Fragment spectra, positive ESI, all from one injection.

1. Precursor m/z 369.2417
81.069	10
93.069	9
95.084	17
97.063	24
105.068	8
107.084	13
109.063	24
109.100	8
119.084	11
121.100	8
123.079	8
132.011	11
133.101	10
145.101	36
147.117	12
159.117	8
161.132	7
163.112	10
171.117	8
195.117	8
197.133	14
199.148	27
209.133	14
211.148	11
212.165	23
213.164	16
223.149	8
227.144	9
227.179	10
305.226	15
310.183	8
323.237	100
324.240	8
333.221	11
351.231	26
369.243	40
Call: Ion formula C24H33O3+; adduct and structure open. Class: Steroids and steroid derivatives. Confidence 1.00. Elutes at 265 s.
Assigned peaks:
- 369.243 precursor
- 351.231 C24H31O2+ (loss of H2O)
- 333.221 C24H29O+ (loss of 2 H2O)
- 323.237 C23H31O+ (loss of CH2O2)
- 305.226 C23H29+ (loss of CH2O2 + H2O)
- 227.179 C17H23+ (loss of C7H10O3)
- 227.144 C16H19O+ (loss of C8H14O2)
- 223.149 C17H19+ (loss of C7H14O3)
- 213.164 C16H21+ (loss of C8H12O3)
- 211.148 C16H19+ (loss of C8H14O3)
- 209.133 C16H17+ (loss of C8H16O3)
- 199.148 C15H19+ (loss of C9H14O3)
- 197.133 C15H17+ (loss of C9H16O3)
- 195.117 C15H15+ (loss of C9H18O3)
- 171.117 C13H15+ (loss of C11H18O3)
- 163.112 C11H15O+
- 161.132 C12H17+
- 159.117 C12H15+
- 147.117 C11H15+
- 145.101 C11H13+
- 133.101 C10H13+

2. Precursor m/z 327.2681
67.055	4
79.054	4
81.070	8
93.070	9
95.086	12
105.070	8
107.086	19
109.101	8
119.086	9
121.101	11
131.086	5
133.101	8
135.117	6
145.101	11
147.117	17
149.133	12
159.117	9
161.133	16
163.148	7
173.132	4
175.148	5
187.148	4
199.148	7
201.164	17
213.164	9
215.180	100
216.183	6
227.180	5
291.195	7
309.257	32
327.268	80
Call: Ion formula C23H35O+; adduct and structure open. Class: Steroids and steroid derivatives. Confidence 1.00. Elutes at 266 s.
Assigned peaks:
- 327.268 precursor
- 309.257 C23H33+ (loss of H2O)
- 227.180 C17H23+ (loss of C6H12O)
- 215.180 C16H23+ (loss of C7H12O)
- 213.164 C16H21+ (loss of C7H14O)
- 201.164 C15H21+ (loss of C8H14O)
- 199.148 C15H19+ (loss of C8H16O)
- 187.148 C14H19+ (loss of C9H16O)
- 175.148 C13H19+ (loss of C10H16O)
- 173.132 C13H17+ (loss of C10H18O)
- 163.148 C12H19+ (loss of C11H16O)
- 161.133 C12H17+ (loss of C11H18O)
- 159.117 C12H15+ (loss of C11H20O)
- 149.133 C11H17+ (loss of C12H18O)
- 147.117 C11H15+ (loss of C12H20O)
- 145.101 C11H13+ (loss of C12H22O)
- 135.117 C10H15+ (loss of C13H20O)
- 133.101 C10H13+ (loss of C13H22O)
- 131.086 C10H11+ (loss of C13H24O)
- 119.086 C9H11+
- 109.101 C8H13+
- 107.086 C8H11+
- 105.070 C8H9+
- 95.086 C7H11+
- 93.070 C7H9+
- 81.070 C6H9+
- 79.054 C6H7+
- 67.055 C5H7+

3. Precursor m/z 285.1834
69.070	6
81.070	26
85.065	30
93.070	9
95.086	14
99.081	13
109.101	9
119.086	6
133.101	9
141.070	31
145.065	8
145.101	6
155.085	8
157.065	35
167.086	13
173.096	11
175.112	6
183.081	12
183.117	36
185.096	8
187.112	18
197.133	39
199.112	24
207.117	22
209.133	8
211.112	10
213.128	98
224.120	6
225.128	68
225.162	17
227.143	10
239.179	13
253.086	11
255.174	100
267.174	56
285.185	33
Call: Ion formula C19H25O2+; adduct and structure open. Confidence 1.00. Elutes at 268 s.
Assigned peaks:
- 285.185 precursor
- 267.174 C19H23O+ (loss of H2O)
- 255.174 C18H23O+ (loss of CH2O)
- 239.179 C18H23+ (loss of CH2O2)
- 227.143 C16H19O+ (loss of C3H6O)
- 225.128 C16H17O+ (loss of C3H8O)
- 213.128 C15H17O+ (loss of C4H8O)
- 211.112 C15H15O+ (loss of C4H10O)
- 209.133 C16H17+ (loss of C3H8O2)
- 207.117 C16H15+ (loss of C3H10O2)
- 199.112 C14H15O+ (loss of C5H10O)
- 197.133 C15H17+ (loss of C4H8O2)
- 187.112 C13H15O+ (loss of C6H10O)
- 185.096 C13H13O+ (loss of C6H12O)
- 183.117 C14H15+ (loss of C5H10O2)
- 183.081 C13H11O+ (loss of C6H14O)
- 175.112 C12H15O+ (loss of C7H10O)
- 173.096 C12H13O+ (loss of C7H12O)
- 167.086 C13H11+ (loss of C6H14O2)
- 157.065 C11H9O+ (loss of C8H16O)
- 155.085 C12H11+ (loss of C7H14O2)
- 145.101 C11H13+ (loss of C8H12O2)
- 145.065 C10H9O+ (loss of C9H16O)
- 141.070 C11H9+ (loss of C8H16O2)
- 133.101 C10H13+ (loss of C9H12O2)
- 119.086 C9H11+ (loss of C10H14O2)
- 109.101 C8H13+ (loss of C11H12O2)
- 99.081 C6H11O+ (loss of C13H14O)
- 95.086 C7H11+ (loss of C12H14O2)
- 93.070 C7H9+ (loss of C12H16O2)
- 85.065 C5H9O+
- 81.070 C6H9+
- 69.070 C5H9+

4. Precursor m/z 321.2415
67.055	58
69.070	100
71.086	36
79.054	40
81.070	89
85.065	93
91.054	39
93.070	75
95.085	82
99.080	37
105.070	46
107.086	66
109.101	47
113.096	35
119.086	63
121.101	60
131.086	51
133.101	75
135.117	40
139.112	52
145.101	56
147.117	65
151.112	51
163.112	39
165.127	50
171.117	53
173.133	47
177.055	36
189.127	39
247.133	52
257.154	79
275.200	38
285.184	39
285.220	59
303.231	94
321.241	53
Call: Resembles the [M+H]+ spectrum of FA 18:4 ethyl ester (m/z 305.2475); the precursor differs by +O. 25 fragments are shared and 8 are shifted. That gives C20H32O3 ([M+H]+). The scaffold is a hypothesis. Elutes at 269 s.
Assigned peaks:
- 321.241 precursor
- 275.200 C18H27O2+ (loss of C2H6O)
- 189.127 C13H17O+ (loss of C7H16O2)
- 173.133 C13H17+ (loss of C7H16O3)
- 171.117 C13H15+ (loss of C7H18O3)
- 165.127 C11H17O+ (loss of C9H16O2)
- 163.112 C11H15O+ (loss of C9H18O2)
- 151.112 C10H15O+ (loss of C10H18O2)
- 147.117 C11H15+ (loss of C9H18O3)
- 145.101 C11H13+ (loss of C9H20O3)
- 139.112 C9H15O+ (loss of C11H18O2)
- 135.117 C10H15+ (loss of C10H18O3)
- 133.101 C10H13+ (loss of C10H20O3)
- 131.086 C10H11+ (loss of C10H22O3)
- 119.086 C9H11+
- 113.096 C7H13O+
- 109.101 C8H13+
- 107.086 C8H11+
- 105.070 C8H9+
- 99.080 C6H11O+
- 95.085 C7H11+
- 93.070 C7H9+
- 91.054 C7H7+
- 85.065 C5H9O+
- 81.070 C6H9+
- 79.054 C6H7+
- 69.070 C5H9+
- 67.055 C5H7+

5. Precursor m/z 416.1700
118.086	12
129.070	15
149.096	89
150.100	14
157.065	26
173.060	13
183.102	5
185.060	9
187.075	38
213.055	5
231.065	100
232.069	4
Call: Ion formula C22H26NO7+; adduct and structure open. Class: Lignan lactones. Confidence 1.00. Elutes at 270 s.
Assigned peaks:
- 231.065 C13H11O4+ (loss of C9H15NO3)
- 213.055 C13H9O3+
- 187.075 C12H11O2+
- 185.060 C12H9O2+
- 183.102 C10H15O3+
- 173.060 C11H9O2+
- 157.065 C11H9O+
- 149.096 C10H13O+
- 129.070 C10H9+

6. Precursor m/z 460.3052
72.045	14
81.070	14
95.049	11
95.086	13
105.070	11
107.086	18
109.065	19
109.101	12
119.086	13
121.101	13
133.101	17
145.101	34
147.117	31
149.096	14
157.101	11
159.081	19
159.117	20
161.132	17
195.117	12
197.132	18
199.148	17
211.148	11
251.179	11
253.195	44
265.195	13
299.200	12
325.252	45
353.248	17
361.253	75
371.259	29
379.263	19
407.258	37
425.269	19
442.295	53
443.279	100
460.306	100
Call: Ion formula C27H42NO5+; adduct and structure open. Confidence 0.99. Elutes at 271 s.
Assigned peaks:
- 460.306 precursor
- 443.279 C27H39O5+ (loss of NH3)
- 442.295 C27H40NO4+ (loss of H2O)
- 425.269 C27H37O4+ (loss of H2O + NH3)
- 407.258 C27H35O3+ (loss of 2 H2O + NH3)
- 379.263 C26H35O2+ (loss of CH7NO3)
- 371.259 C24H35O3+ (loss of C3H7NO2)
- 361.253 C26H33O+ (loss of CH9NO4)
- 353.248 C24H33O2+ (loss of C3H9NO3)
- 325.252 C23H33O+ (loss of C4H9NO4)
- 299.200 C20H27O2+ (loss of C7H15NO3)
- 265.195 C20H25+ (loss of C7H17NO5)
- 253.195 C19H25+
- 251.179 C19H23+
- 211.148 C16H19+
- 199.148 C15H19+
- 197.132 C15H17+
- 195.117 C15H15+
- 161.132 C12H17+
- 159.117 C12H15+
- 159.081 C11H11O+
- 157.101 C12H13+
- 149.096 C10H13O+
- 147.117 C11H15+
- 145.101 C11H13+
- 133.101 C10H13+
- 119.086 C9H11+
- 109.101 C8H13+
- 109.065 C7H9O+
- 107.086 C8H11+
- 105.070 C8H9+
- 95.086 C7H11+
- 95.049 C6H7O+
- 81.070 C6H9+
- 72.045 C3H6NO+

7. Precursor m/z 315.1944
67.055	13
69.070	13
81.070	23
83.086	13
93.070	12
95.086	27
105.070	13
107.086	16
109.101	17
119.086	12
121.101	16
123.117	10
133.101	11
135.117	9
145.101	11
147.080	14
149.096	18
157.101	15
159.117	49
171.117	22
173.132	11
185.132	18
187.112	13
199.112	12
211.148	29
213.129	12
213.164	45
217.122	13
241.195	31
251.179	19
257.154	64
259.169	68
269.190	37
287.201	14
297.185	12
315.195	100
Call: Ion formula C20H27O3+; adduct and structure open. Confidence 1.00. Elutes at 271 s.
Assigned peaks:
- 315.195 precursor
- 297.185 C20H25O2+ (loss of H2O)
- 287.201 C19H27O2+ (loss of CO)
- 269.190 C19H25O+ (loss of CH2O2)
- 259.169 C17H23O2+ (loss of C3H4O)
- 257.154 C17H21O2+ (loss of C3H6O)
- 251.179 C19H23+ (loss of CH2O2 + H2O)
- 241.195 C18H25+ (loss of C2H2O3)
- 217.122 C14H17O2+ (loss of C6H10O)
- 213.164 C16H21+ (loss of C4H6O3)
- 211.148 C16H19+ (loss of C4H8O3)
- 199.112 C14H15O+ (loss of C6H12O2)
- 187.112 C13H15O+ (loss of C7H12O2)
- 185.132 C14H17+ (loss of C6H10O3)
- 173.132 C13H17+ (loss of C7H10O3)
- 171.117 C13H15+ (loss of C7H12O3)
- 159.117 C12H15+ (loss of C8H12O3)
- 157.101 C12H13+ (loss of C8H14O3)
- 149.096 C10H13O+ (loss of C10H14O2)
- 147.080 C10H11O+ (loss of C10H16O2)
- 145.101 C11H13+ (loss of C9H14O3)
- 135.117 C10H15+ (loss of C10H12O3)
- 133.101 C10H13+ (loss of C10H14O3)
- 123.117 C9H15+ (loss of C11H12O3)
- 119.086 C9H11+ (loss of C11H16O3)
- 109.101 C8H13+
- 107.086 C8H11+
- 105.070 C8H9+
- 95.086 C7H11+
- 93.070 C7H9+
- 83.086 C6H11+
- 81.070 C6H9+
- 69.070 C5H9+
- 67.055 C5H7+

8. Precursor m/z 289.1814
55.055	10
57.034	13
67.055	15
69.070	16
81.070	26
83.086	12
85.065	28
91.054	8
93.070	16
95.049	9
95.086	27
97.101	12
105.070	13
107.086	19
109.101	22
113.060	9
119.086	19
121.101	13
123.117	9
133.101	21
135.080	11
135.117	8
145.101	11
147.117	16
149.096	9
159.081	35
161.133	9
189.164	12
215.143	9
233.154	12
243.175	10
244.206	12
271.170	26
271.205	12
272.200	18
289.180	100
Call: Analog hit: FA 18:4;O | [M+H-H2O]+ | delta +13.9793 | +O -H2. (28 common, 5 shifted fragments) That gives C18H25O3+. Treat the relationship as a lead only. Elutes at 272 s.
Assigned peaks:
- 289.180 precursor
- 271.170 C18H23O2+ (loss of H2O)
- 243.175 C17H23O+ (loss of CH2O2)
- 233.154 C15H21O2+ (loss of C3H4O)
- 161.133 C12H17+ (loss of C6H8O3)
- 159.081 C11H11O+ (loss of C7H14O2)
- 149.096 C10H13O+ (loss of C8H12O2)
- 147.117 C11H15+ (loss of C7H10O3)
- 145.101 C11H13+ (loss of C7H12O3)
- 135.117 C10H15+ (loss of C8H10O3)
- 135.080 C9H11O+ (loss of C9H14O2)
- 133.101 C10H13+ (loss of C8H12O3)
- 123.117 C9H15+ (loss of C9H10O3)
- 119.086 C9H11+ (loss of C9H14O3)
- 109.101 C8H13+ (loss of C10H12O3)
- 107.086 C8H11+ (loss of C10H14O3)
- 105.070 C8H9+ (loss of C10H16O3)
- 97.101 C7H13+ (loss of C11H12O3)
- 95.086 C7H11+ (loss of C11H14O3)
- 95.049 C6H7O+ (loss of C12H18O2)
- 93.070 C7H9+ (loss of C11H16O3)
- 91.054 C7H7+ (loss of C11H18O3)
- 83.086 C6H11+
- 81.070 C6H9+
- 69.070 C5H9+
- 67.055 C5H7+
- 57.034 C3H5O+
- 55.055 C4H7+

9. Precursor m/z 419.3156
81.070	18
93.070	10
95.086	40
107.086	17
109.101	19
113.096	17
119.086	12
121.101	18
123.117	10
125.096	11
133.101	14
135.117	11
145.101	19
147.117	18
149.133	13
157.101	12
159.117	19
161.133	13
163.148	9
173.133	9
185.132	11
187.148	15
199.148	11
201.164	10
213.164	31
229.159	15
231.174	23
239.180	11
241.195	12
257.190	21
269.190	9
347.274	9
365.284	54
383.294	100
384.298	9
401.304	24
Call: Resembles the [M+H-2H2O]+ spectrum of 5beta-Bufol (CC(CCCC(C)(O)CO)C1CCC2C3C(O)CC4CC(O)CCC4(C)C3CC(O)C12C, m/z 417.3363); the precursor differs by +O -CH2. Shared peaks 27, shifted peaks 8. That gives C26H43O4+. Treat the relationship as a lead only. Elutes at 274 s.
Assigned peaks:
- 401.304 C26H41O3+ (loss of H2O)
- 383.294 C26H39O2+ (loss of 2 H2O)
- 365.284 C26H37O+ (loss of 3 H2O)
- 257.190 C18H25O+ (loss of C8H18O3)
- 241.195 C18H25+ (loss of C8H18O4)
- 229.159 C16H21O+ (loss of C10H22O3)
- 213.164 C16H21+
- 201.164 C15H21+
- 199.148 C15H19+
- 187.148 C14H19+
- 185.132 C14H17+
- 173.133 C13H17+
- 161.133 C12H17+
- 159.117 C12H15+
- 157.101 C12H13+
- 149.133 C11H17+
- 147.117 C11H15+
- 145.101 C11H13+
- 135.117 C10H15+
- 133.101 C10H13+
- 119.086 C9H11+
- 109.101 C8H13+
- 107.086 C8H11+
- 95.086 C7H11+

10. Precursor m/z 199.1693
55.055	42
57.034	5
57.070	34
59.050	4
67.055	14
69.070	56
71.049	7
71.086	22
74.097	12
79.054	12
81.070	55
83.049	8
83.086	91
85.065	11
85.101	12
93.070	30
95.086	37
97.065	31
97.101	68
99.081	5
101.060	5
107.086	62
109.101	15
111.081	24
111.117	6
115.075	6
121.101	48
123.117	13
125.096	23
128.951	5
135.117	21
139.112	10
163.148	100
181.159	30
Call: Ion formula C12H23O2+; adduct and structure open. Confidence 1.00. Elutes at 275 s.
Assigned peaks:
- 181.159 C12H21O+ (loss of H2O)
- 163.148 C12H19+ (loss of 2 H2O)
- 139.112 C9H15O+ (loss of C3H8O)
- 135.117 C10H15+ (loss of C2H8O2)
- 125.096 C8H13O+ (loss of C4H10O)
- 123.117 C9H15+ (loss of C3H8O2)
- 115.075 C6H11O2+ (loss of C6H12)
- 111.117 C8H15+ (loss of C4H8O2)
- 111.081 C7H11O+ (loss of C5H12O)
- 109.101 C8H13+ (loss of C4H10O2)
- 107.086 C8H11+ (loss of C4H12O2)
- 101.060 C5H9O2+ (loss of C7H14)
- 99.081 C6H11O+ (loss of C6H12O)
- 97.101 C7H13+ (loss of C5H10O2)
- 97.065 C6H9O+ (loss of C6H14O)
- 95.086 C7H11+ (loss of C5H12O2)
- 93.070 C7H9+ (loss of C5H14O2)
- 85.101 C6H13+ (loss of C6H10O2)
- 85.065 C5H9O+ (loss of C7H14O)
- 83.086 C6H11+ (loss of C6H12O2)
- 83.049 C5H7O+ (loss of C7H16O)
- 81.070 C6H9+ (loss of C6H14O2)
- 79.054 C6H7+ (loss of C6H16O2)
- 71.086 C5H11+ (loss of C7H12O2)
- 71.049 C4H7O+ (loss of C8H16O)
- 69.070 C5H9+ (loss of C7H14O2)
- 67.055 C5H7+ (loss of C7H16O2)
- 59.050 C3H7O+ (loss of C9H16O)
- 57.070 C4H9+ (loss of C8H14O2)
- 57.034 C3H5O+ (loss of C9H18O)
- 55.055 C4H7+ (loss of C8H16O2)
Structure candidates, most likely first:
- 5-Dodecanolide, CCCCCCCC1CCCC(=O)O1 as [M+H]+ (0.30)
- 3-hydroxylauric acid, CCCCCCCCCC(O)CC(=O)O as [M+H-H2O]+ (0.03)
- not listed (0.67)

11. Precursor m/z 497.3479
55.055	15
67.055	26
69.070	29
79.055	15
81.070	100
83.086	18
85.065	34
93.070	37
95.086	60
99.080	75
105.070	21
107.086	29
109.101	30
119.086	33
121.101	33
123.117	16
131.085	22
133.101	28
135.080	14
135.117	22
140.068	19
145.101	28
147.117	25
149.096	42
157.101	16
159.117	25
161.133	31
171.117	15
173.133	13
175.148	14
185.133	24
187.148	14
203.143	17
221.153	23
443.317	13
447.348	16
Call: Formula only (level 4): C28H48O7, [M+H]+. Elutes at 276 s.
Assigned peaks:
- 443.317 C28H43O4+ (loss of 3 H2O)
- 221.153 C14H21O2+
- 203.143 C14H19O+
- 187.148 C14H19+
- 185.133 C14H17+
- 175.148 C13H19+
- 173.133 C13H17+
- 171.117 C13H15+
- 161.133 C12H17+
- 159.117 C12H15+
- 157.101 C12H13+
- 149.096 C10H13O+
- 147.117 C11H15+
- 145.101 C11H13+
- 135.117 C10H15+
- 135.080 C9H11O+
- 133.101 C10H13+
- 131.085 C10H11+
- 123.117 C9H15+
- 119.086 C9H11+
- 109.101 C8H13+
- 107.086 C8H11+
- 105.070 C8H9+
- 99.080 C6H11O+
- 95.086 C7H11+
- 93.070 C7H9+
- 85.065 C5H9O+
- 83.086 C6H11+
- 81.070 C6H9+
- 79.055 C6H7+
- 69.070 C5H9+
- 67.055 C5H7+
- 55.055 C4H7+

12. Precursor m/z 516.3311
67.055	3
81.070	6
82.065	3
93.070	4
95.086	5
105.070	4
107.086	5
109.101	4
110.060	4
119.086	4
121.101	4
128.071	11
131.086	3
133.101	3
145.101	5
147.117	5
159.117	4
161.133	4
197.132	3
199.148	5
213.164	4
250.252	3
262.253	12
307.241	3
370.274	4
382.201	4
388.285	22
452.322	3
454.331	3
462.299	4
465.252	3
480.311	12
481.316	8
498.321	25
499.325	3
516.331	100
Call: Ion formula C30H46NO6+; adduct and structure open. Confidence 0.99. Elutes at 276 s.
Assigned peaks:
- 516.331 precursor
- 498.321 C30H44NO5+ (loss of H2O)
- 480.311 C30H42NO4+ (loss of 2 H2O)
- 462.299 C30H40NO3+ (loss of 3 H2O)
- 454.331 C29H44NO3+ (loss of CH2O3)
- 388.285 C24H38NO3+ (loss of C6H8O3)
- 370.274 C24H36NO2+ (loss of C6H10O4)
- 307.241 C23H31+
- 262.253 C18H32N+
- 250.252 C17H32N+
- 213.164 C16H21+
- 199.148 C15H19+
- 197.132 C15H17+
- 161.133 C12H17+
- 159.117 C12H15+
- 147.117 C11H15+
- 145.101 C11H13+
- 133.101 C10H13+
- 131.086 C10H11+
- 128.071 C6H10NO2+
- 119.086 C9H11+
- 110.060 C6H8NO+
- 109.101 C8H13+
- 107.086 C8H11+
- 105.070 C8H9+
- 95.086 C7H11+
- 93.070 C7H9+
- 82.065 C5H8N+
- 81.070 C6H9+
- 67.055 C5H7+

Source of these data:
Species: Homo sapiens
Acquired on: Q Exactive
Method: C18 positive ESI, Q Exactive
Material: feces
Extract: ethanol-water (9:1)
Clinical group: healthy
Dataset: Amerindians UrbanizationGradient
Tags: feces, urine, skin, urban
Accession: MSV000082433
